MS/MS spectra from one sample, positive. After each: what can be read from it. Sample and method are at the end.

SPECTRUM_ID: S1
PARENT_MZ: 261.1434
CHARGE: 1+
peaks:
mass=83.089;height=15,
mass=126.092;height=8 [C7H12NO+],
mass=129.065;height=10 [C5H9N2O2+],
mass=130.049;height=29 [C5H8NO3+],
mass=132.102;height=31 [C6H14NO2+],
mass=148.061;height=6 [C5H10NO4+],
mass=159.080;height=7,
mass=171.026;height=7,
mass=197.130;height=30,
mass=198.113;height=25 [C10H16NO3+ (CH5NO2 lost)],
mass=215.143;height=8,
mass=225.000;height=9,
mass=225.132;height=8,
mass=243.134;height=61 [C11H19N2O4+ (H2O lost)],
mass=244.116;height=37 [C11H18NO5+ (NH3 lost)],
mass=261.145;height=100 [C11H21N2O5+ precursor]
Annotation: C11H21N2O5+; most likely C11H20N2O5 as [M+H]+. No structure assigned. Class: Carboxylic acids and derivatives. Estimated probability 1.00. Elutes at 0.8 min.
Structure candidates for C11H20N2O5 [M+H]+, most likely first: 2-[[(4S)-4-amino-4-carboxybutanoyl]amino]hexanoic acid, CCCCC(NC(=O)CCC(N)C(=O)O)C(=O)O, p=17%; gamma-Glutamylleucine, CC(C)CC(NC(=O)CCC(N)C(=O)O)C(=O)O, p=11%; gamma-Glu-Ile, CCC(C)C(NC(=O)CCC(N)C(=O)O)C(=O)O, p=8%; none of these, p=64%

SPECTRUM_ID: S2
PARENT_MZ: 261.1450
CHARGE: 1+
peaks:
mass=86.097;height=12 [C5H12N+],
mass=132.102;height=35 [C6H14NO2+],
mass=142.050;height=4 [C6H8NO3+],
mass=168.082;height=4,
mass=169.090;height=4,
mass=171.126;height=3,
mass=188.071;height=5,
mass=197.129;height=1,
mass=198.112;height=8 [C10H16NO3+ (CH5NO2 lost)],
mass=203.068;height=3,
mass=217.066;height=4,
mass=225.116;height=4,
mass=244.116;height=4 [C11H18NO5+ (NH3 lost)],
mass=261.145;height=100 [C11H21N2O5+ precursor]
Annotation: Tentative: gamma-Glutamylleucine (C11H20N2O5, [M+H]+), CC(C)CC(N=C(O)CCC(N)C(=O)O)C(=O)O, or a close isomer. Compound class: Organic acids and derivatives / Carboxylic acids and derivatives. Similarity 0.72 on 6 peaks. Elutes at 1.4 min.

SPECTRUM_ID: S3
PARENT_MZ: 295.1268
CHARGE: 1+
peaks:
mass=86.095;height=7,
mass=108.078;height=10,
mass=120.084;height=29,
mass=135.119;height=10,
mass=136.076;height=21,
mass=149.061;height=9 [C9H9O2+],
mass=165.051;height=4,
mass=166.087;height=100 [C9H12NO2+],
mass=167.079;height=5,
mass=172.175;height=7,
mass=182.081;height=9,
mass=186.095;height=24,
mass=204.137;height=12,
mass=219.211;height=11,
mass=232.098;height=10 [C13H14NO3+ (CH5NO2 lost)],
mass=247.107;height=5,
mass=249.121;height=6,
mass=255.234;height=7,
mass=260.092;height=10,
mass=265.256;height=6,
mass=278.098;height=10,
mass=278.129;height=2,
mass=295.130;height=97 [C14H19N2O5+ precursor]
Annotation: Tentative: Glutamylphenylalanine (C14H18N2O5, [M+H]+), NC(CCC(=O)NC(Cc1ccccc1)C(=O)O)C(=O)O, or a close isomer. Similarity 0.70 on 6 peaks. Elutes at 1.8 min.

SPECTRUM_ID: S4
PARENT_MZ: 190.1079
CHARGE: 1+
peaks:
mass=118.084;height=3,
mass=144.101;height=100 [C7H14NO2+ (CH2O2 lost)],
mass=145.104;height=3,
mass=172.097;height=20 [C8H14NO3+ (H2O lost)],
mass=190.106;height=59 [C8H16NO4+ precursor]
Annotation: Ion formula C8H16NO4+; adduct and structure open. Estimated probability 1.00. Elutes at 2.0 min.

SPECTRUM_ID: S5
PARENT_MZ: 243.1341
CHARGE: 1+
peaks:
mass=84.043;height=7,
mass=86.097;height=4 [C5H12N+],
mass=96.090;height=2,
mass=118.083;height=6,
mass=132.102;height=32 [C6H14NO2+],
mass=132.983;height=5,
mass=133.102;height=5 [C10H13+],
mass=169.134;height=6 [C9H17N2O+ (C2H2O3 lost)],
mass=171.138;height=6 [C10H19O2+ (CN2O2 lost)],
mass=178.122;height=4,
mass=197.130;height=60 [C10H17N2O2+ (CH2O2 lost)],
mass=197.189;height=1,
mass=198.142;height=8,
mass=212.059;height=4,
mass=225.124;height=3 [C11H17N2O3+ (H2O lost)],
mass=225.151;height=4,
mass=243.135;height=100 [C11H19N2O4+ precursor]
Annotation: Ion formula C11H19N2O4+; adduct and structure open. Class: Carboxylic acids and derivatives. Estimated probability 0.92. Elutes at 2.3 min.

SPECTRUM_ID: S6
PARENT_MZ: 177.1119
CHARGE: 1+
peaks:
mass=85.065;height=59 [C5H9O+ (C3H8O3 lost)],
mass=103.078;height=12,
mass=159.101;height=100 [C8H15O3+ (H2O lost)],
mass=160.108;height=43,
mass=174.143;height=14,
mass=177.112;height=40 [C8H17O4+ precursor]
Annotation: Ion formula C8H17O4+; adduct and structure open. Class: Glycerolipids. Possibly formed in the source. Estimated probability 1.00. Elutes at 2.5 min.

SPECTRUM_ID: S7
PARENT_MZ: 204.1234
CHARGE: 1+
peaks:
mass=86.096;height=6 [C5H12N+],
mass=132.102;height=5 [C6H14NO2+ (C3H4O2 lost)],
mass=158.117;height=100 [C8H16NO2+ (CH2O2 lost)],
mass=159.120;height=5,
mass=186.112;height=22 [C9H16NO3+ (H2O lost)],
mass=187.113;height=2,
mass=204.124;height=53 [C9H18NO4+ precursor]
Annotation: Ion formula C9H18NO4+; adduct and structure open. Class: Carboxylic acids and derivatives. Estimated probability 0.92. Elutes at 2.6 min.

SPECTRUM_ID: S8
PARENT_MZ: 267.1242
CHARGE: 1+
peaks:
mass=121.111;height=7,
mass=125.097;height=7 [C8H13O+],
mass=135.080;height=4,
mass=137.118;height=7,
mass=141.070;height=7 [C11H9+],
mass=156.057;height=4,
mass=159.079;height=12,
mass=170.071;height=5,
mass=172.087;height=9,
mass=185.139;height=4,
mass=187.076;height=8 [C12H11O2+ (C2H8O3 lost)],
mass=189.092;height=8 [C12H13O2+ (C2H6O3 lost)],
mass=199.062;height=3,
mass=202.092;height=5,
mass=203.069;height=3,
mass=206.095;height=4,
mass=216.080;height=5,
mass=219.104;height=9,
mass=221.117;height=6 [C13H17O3+ (CH2O2 lost)],
mass=231.148;height=8,
mass=234.091;height=4,
mass=237.105;height=4,
mass=249.112;height=100 [C14H17O4+ (H2O lost)],
mass=250.116;height=22,
mass=252.989;height=3,
mass=265.160;height=7
Annotation: C14H19O5+; most likely C14H18O5 as [M+H]+. No structure assigned. Estimated probability 0.91. Elutes at 2.7 min.

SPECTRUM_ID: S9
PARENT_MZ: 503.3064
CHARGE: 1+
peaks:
mass=89.060;height=14 [C4H9O2+ (*CCOCCO)],
mass=91.075;height=2,
mass=93.067;height=2,
mass=107.069;height=2,
mass=131.071;height=4 [C6H11O3+],
mass=133.086;height=51 [C6H13O3+ (*CCOCCOCCO)],
mass=135.104;height=2,
mass=149.057;height=2,
mass=175.092;height=2,
mass=176.108;height=2,
mass=177.113;height=41 [C8H17O4+ (*CCOCCOCCOCCO)],
mass=178.123;height=2,
mass=189.118;height=2,
mass=219.123;height=3 [C10H19O5+],
mass=221.141;height=8,
mass=222.141;height=4,
mass=223.137;height=2,
mass=265.167;height=10,
mass=266.165;height=3,
mass=267.152;height=2,
mass=280.179;height=2,
mass=283.178;height=6,
mass=309.186;height=7,
mass=311.207;height=2,
mass=327.200;height=5 [C14H31O8+ (*OCCOCCOCCOCCOCCOCCOCCO)],
mass=339.157;height=2,
mass=353.215;height=6 [C16H33O8+ (*CCOCCOCCOCCOCCOCCOCCOCCO)],
mass=371.231;height=3,
mass=373.234;height=2,
mass=397.237;height=3,
mass=415.261;height=4,
mass=459.276;height=3 [C20H43O11+ (C2H4O lost)],
mass=460.290;height=2,
mass=485.289;height=3,
mass=486.297;height=2,
mass=503.307;height=100 [C22H47O12+ precursor]
Annotation: undecaethylene glycol, OCCOCCOCCOCCOCCOCCOCCOCCOCCOCCOCCO; C22H46O12, [M+H]+. No standard was run. Class: Organooxygen compounds. Estimated probability 0.90. Elutes at 2.8 min.
Structure candidates for C22H46O12 [M+H]+, most likely first: undecaethylene glycol, OCCOCCOCCOCCOCCOCCOCCOCCOCCOCCOCCO, p=90%; none of these, p=10%

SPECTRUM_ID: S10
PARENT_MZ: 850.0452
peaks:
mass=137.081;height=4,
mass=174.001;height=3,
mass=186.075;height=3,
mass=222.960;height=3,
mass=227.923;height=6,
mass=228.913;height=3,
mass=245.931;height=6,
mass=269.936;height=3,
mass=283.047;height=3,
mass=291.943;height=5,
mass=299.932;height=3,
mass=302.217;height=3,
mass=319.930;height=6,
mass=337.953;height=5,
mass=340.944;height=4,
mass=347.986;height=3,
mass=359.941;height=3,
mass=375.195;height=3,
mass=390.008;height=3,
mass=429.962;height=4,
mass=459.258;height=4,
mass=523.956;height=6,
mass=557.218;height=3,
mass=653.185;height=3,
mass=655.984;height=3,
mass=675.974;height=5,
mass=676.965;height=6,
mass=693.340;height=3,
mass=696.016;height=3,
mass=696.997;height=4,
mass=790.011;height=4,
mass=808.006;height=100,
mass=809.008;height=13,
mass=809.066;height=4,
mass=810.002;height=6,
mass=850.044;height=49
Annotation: No confident match or formula. Elutes at 2.8 min.

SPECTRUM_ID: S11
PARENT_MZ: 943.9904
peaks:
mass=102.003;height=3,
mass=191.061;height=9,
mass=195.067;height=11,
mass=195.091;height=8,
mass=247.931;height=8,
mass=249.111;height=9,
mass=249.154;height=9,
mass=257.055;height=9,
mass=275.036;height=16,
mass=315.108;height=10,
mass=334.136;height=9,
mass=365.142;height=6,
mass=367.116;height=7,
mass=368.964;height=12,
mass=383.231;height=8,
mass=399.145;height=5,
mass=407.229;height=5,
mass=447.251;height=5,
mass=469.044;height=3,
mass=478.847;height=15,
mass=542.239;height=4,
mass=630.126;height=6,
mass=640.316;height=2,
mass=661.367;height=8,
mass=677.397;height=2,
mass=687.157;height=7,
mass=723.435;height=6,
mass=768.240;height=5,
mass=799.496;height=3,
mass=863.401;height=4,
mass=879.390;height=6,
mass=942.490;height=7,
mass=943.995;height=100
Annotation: Unassigned. Elutes at 3.4 min.

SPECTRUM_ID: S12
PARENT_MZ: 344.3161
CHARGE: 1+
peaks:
mass=95.083;height=6,
mass=105.074;height=3,
mass=109.105;height=3,
mass=111.120;height=3,
mass=112.075;height=3,
mass=132.098;height=3,
mass=217.187;height=3,
mass=225.220;height=4 [C15H29O+],
mass=240.235;height=10,
mass=242.247;height=4 [C15H32NO+],
mass=254.211;height=15,
mass=255.206;height=4,
mass=269.129;height=2,
mass=273.253;height=3,
mass=276.268;height=3,
mass=277.217;height=2,
mass=278.284;height=21 [C19H36N+ (CH6O3 lost)],
mass=279.277;height=3,
mass=288.270;height=7,
mass=290.183;height=2,
mass=290.293;height=2,
mass=296.293;height=5 [C19H38NO+ (CH4O2 lost)],
mass=306.279;height=9,
mass=308.294;height=100 [C20H38NO+ (2 H2O lost)],
mass=309.295;height=17,
mass=326.304;height=30 [C20H40NO2+ (H2O lost)],
mass=327.320;height=6,
mass=342.293;height=2,
mass=344.314;height=43 [C20H42NO3+ precursor]
Annotation: C20H42NO3+; most likely C20H41NO3 as [M+H]+. No structure assigned. Estimated probability 0.93. Elutes at 5.4 min.

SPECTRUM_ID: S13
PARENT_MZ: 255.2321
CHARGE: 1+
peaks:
mass=81.067;height=10,
mass=97.064;height=9 [C6H9O+],
mass=97.098;height=14,
mass=101.100;height=17,
mass=107.085;height=15 [C8H11+],
mass=109.101;height=11 [C8H13+],
mass=111.116;height=18 [C8H15+],
mass=113.131;height=13,
mass=115.075;height=23 [C6H11O2+],
mass=121.100;height=16 [C9H13+],
mass=125.133;height=30 [C9H17+],
mass=129.091;height=29 [C7H13O2+],
mass=135.117;height=20 [C10H15+],
mass=136.122;height=9,
mass=139.114;height=14,
mass=143.107;height=12 [C8H15O2+],
mass=149.134;height=18,
mass=153.124;height=8,
mass=153.161;height=13,
mass=157.122;height=18 [C9H17O2+ (C7H14 lost)],
mass=161.128;height=9,
mass=167.138;height=11,
mass=168.148;height=17,
mass=171.137;height=18 [C10H19O2+ (C6H12 lost)],
mass=177.167;height=19,
mass=185.159;height=15,
mass=195.181;height=19,
mass=195.212;height=21,
mass=199.169;height=15 [C12H23O2+ (C4H8 lost)],
mass=201.162;height=10,
mass=219.211;height=94 [C16H27+ (2 H2O lost)],
mass=220.221;height=23,
mass=237.221;height=100 [C16H29O+ (H2O lost)],
mass=238.225;height=8,
mass=238.271;height=11,
mass=255.232;height=65 [C16H31O2+ precursor]
Annotation: Ion formula C16H31O2+; adduct and structure open. Estimated probability 1.00. Elutes at 5.9 min.

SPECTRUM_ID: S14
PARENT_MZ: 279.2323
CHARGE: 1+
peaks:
mass=95.086;height=14 [C7H11+],
mass=107.086;height=1 [C8H11+],
mass=109.101;height=9 [C8H13+],
mass=121.104;height=1,
mass=123.118;height=5 [C9H15+],
mass=131.082;height=2,
mass=135.087;height=1,
mass=135.119;height=2,
mass=137.133;height=9 [C10H17+],
mass=145.100;height=1 [C11H13+],
mass=149.136;height=3,
mass=151.149;height=4,
mass=153.090;height=3 [C9H13O2+],
mass=163.146;height=1,
mass=165.124;height=2,
mass=173.135;height=3,
mass=174.143;height=1,
mass=177.128;height=2 [C12H17O+],
mass=177.163;height=2 [C13H21+],
mass=180.144;height=1,
mass=181.123;height=4 [C11H17O2+ (C7H14 lost)],
mass=187.146;height=2,
mass=191.143;height=3 [C13H19O+ (C5H12O lost)],
mass=195.139;height=3,
mass=205.158;height=1 [C14H21O+ (C4H10O lost)],
mass=209.152;height=3 [C13H21O2+ (C5H10 lost)],
mass=210.162;height=1,
mass=223.166;height=1,
mass=237.189;height=3,
mass=243.207;height=2,
mass=260.205;height=2,
mass=261.050;height=1,
mass=261.219;height=5,
mass=262.224;height=1,
mass=277.219;height=5,
mass=279.232;height=100 [C18H31O2+ precursor]
Annotation: Ion formula C18H31O2+; adduct and structure open. Estimated probability 1.00. Elutes at 5.9 min.

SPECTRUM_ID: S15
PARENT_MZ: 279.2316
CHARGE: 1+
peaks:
mass=81.070;height=4 [C6H9+],
mass=93.069;height=15 [C7H9+],
mass=95.086;height=6 [C7H11+],
mass=97.100;height=3 [C7H13+],
mass=107.086;height=14 [C8H11+],
mass=109.100;height=3 [C8H13+],
mass=111.116;height=3 [C8H15+],
mass=121.100;height=8 [C9H13+],
mass=123.117;height=4 [C9H15+],
mass=125.095;height=2 [C8H13O+],
mass=131.083;height=3,
mass=135.078;height=8,
mass=135.115;height=6 [C10H15+],
mass=137.135;height=4,
mass=139.069;height=2,
mass=147.117;height=2 [C11H15+],
mass=149.024;height=13,
mass=149.095;height=12 [C10H13O+],
mass=153.091;height=14 [C9H13O2+],
mass=163.108;height=3,
mass=165.125;height=2,
mass=167.104;height=22,
mass=168.111;height=4,
mass=181.122;height=11 [C11H17O2+ (C7H14 lost)],
mass=195.141;height=5,
mass=196.144;height=3,
mass=205.083;height=6,
mass=219.182;height=2,
mass=219.211;height=22 [C16H27+ (C2H4O2 lost)],
mass=243.213;height=12,
mass=244.215;height=3,
mass=245.226;height=2,
mass=261.221;height=26 [C18H29O+ (H2O lost)],
mass=262.226;height=3,
mass=277.212;height=2,
mass=279.231;height=100 [C18H31O2+ precursor]
Annotation: Ion formula C18H31O2+; adduct and structure open. Estimated probability 1.00. Elutes at 6.3 min.

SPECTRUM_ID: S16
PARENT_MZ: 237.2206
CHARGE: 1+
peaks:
mass=83.086;height=8 [C6H11+],
mass=91.054;height=5 [C7H7+],
mass=95.090;height=7,
mass=109.102;height=6 [C8H13+],
mass=121.096;height=6,
mass=123.117;height=14 [C9H15+],
mass=135.115;height=13 [C10H15+],
mass=149.123;height=7,
mass=153.127;height=6 [C10H17O+ (C6H12 lost)],
mass=163.150;height=5,
mass=201.820;height=5,
mass=219.209;height=32 [C16H27+ (H2O lost)],
mass=221.203;height=7,
mass=237.221;height=100 [C16H29O+ precursor]
Annotation: Ion formula C16H29O+; adduct and structure open. Possibly formed in the source. Estimated probability 1.00. Elutes at 6.8 min.

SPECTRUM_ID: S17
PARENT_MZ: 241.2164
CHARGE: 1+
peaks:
mass=83.082;height=4,
mass=85.100;height=11 [C6H13+],
mass=97.062;height=6,
mass=97.102;height=9 [C7H13+],
mass=107.081;height=5,
mass=109.097;height=8,
mass=111.114;height=5,
mass=115.074;height=10,
mass=121.100;height=7 [C9H13+],
mass=123.117;height=6 [C9H15+],
mass=125.093;height=4,
mass=125.136;height=5,
mass=129.090;height=8 [C7H13O2+],
mass=135.116;height=10,
mass=139.115;height=23,
mass=139.150;height=6,
mass=143.109;height=12,
mass=149.129;height=16,
mass=150.137;height=5,
mass=153.126;height=9,
mass=154.132;height=4,
mass=157.121;height=5,
mass=163.148;height=10 [C12H19+ (C3H10O2 lost)],
mass=167.142;height=26 [C11H19O+ (C4H10O lost)],
mass=171.137;height=18 [C10H19O2+ (C5H10 lost)],
mass=181.158;height=7 [C12H21O+ (C3H8O lost)],
mass=181.194;height=6 [C13H25+ (C2H4O2 lost)],
mass=185.151;height=10,
mass=186.154;height=4,
mass=199.168;height=6 [C12H23O2+ (C3H6 lost)],
mass=205.195;height=71 [C15H25+ (2 H2O lost)],
mass=206.195;height=18,
mass=223.121;height=4,
mass=223.204;height=100 [C15H27O+ (H2O lost)],
mass=224.211;height=18,
mass=241.215;height=93 [C15H29O2+ precursor]
Annotation: C15H29O2+; most likely C15H28O2 as [M+H]+. No structure assigned. Estimated probability 0.93. Elutes at 6.8 min.

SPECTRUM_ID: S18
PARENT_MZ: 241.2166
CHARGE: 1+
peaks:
mass=83.086;height=3,
mass=85.098;height=3,
mass=95.085;height=5 [C7H11+],
mass=97.099;height=3,
mass=99.117;height=4 [C7H15+],
mass=101.060;height=3,
mass=101.096;height=3,
mass=107.087;height=5,
mass=109.102;height=6 [C8H13+],
mass=113.097;height=3,
mass=115.077;height=4,
mass=121.100;height=11 [C9H13+],
mass=123.117;height=3,
mass=125.097;height=6,
mass=125.137;height=4,
mass=129.093;height=9,
mass=135.120;height=9,
mass=137.137;height=3,
mass=139.117;height=3,
mass=143.105;height=8,
mass=149.136;height=9,
mass=153.128;height=10 [C10H17O+ (C5H12O lost)],
mass=157.127;height=6,
mass=163.143;height=6,
mass=167.143;height=6 [C11H19O+ (C4H10O lost)],
mass=168.152;height=4,
mass=171.135;height=9,
mass=177.162;height=4,
mass=181.159;height=3,
mass=181.200;height=4,
mass=185.156;height=15,
mass=205.196;height=46 [C15H25+ (2 H2O lost)],
mass=206.198;height=8,
mass=223.205;height=100 [C15H27O+ (H2O lost)],
mass=224.211;height=8,
mass=241.217;height=49 [C15H29O2+ precursor]
Annotation: C15H29O2+; most likely C15H28O2 as [M+H]+. No structure assigned. Estimated probability 0.93. Elutes at 6.8 min.

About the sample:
Species: Homo sapiens
Mass spectrometer: maXis
Preparation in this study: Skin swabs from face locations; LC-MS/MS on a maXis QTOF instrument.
Material: facial skin swab
Treatment: Colgate facial cleanser
Time: day 14, 0 hours after use
Project: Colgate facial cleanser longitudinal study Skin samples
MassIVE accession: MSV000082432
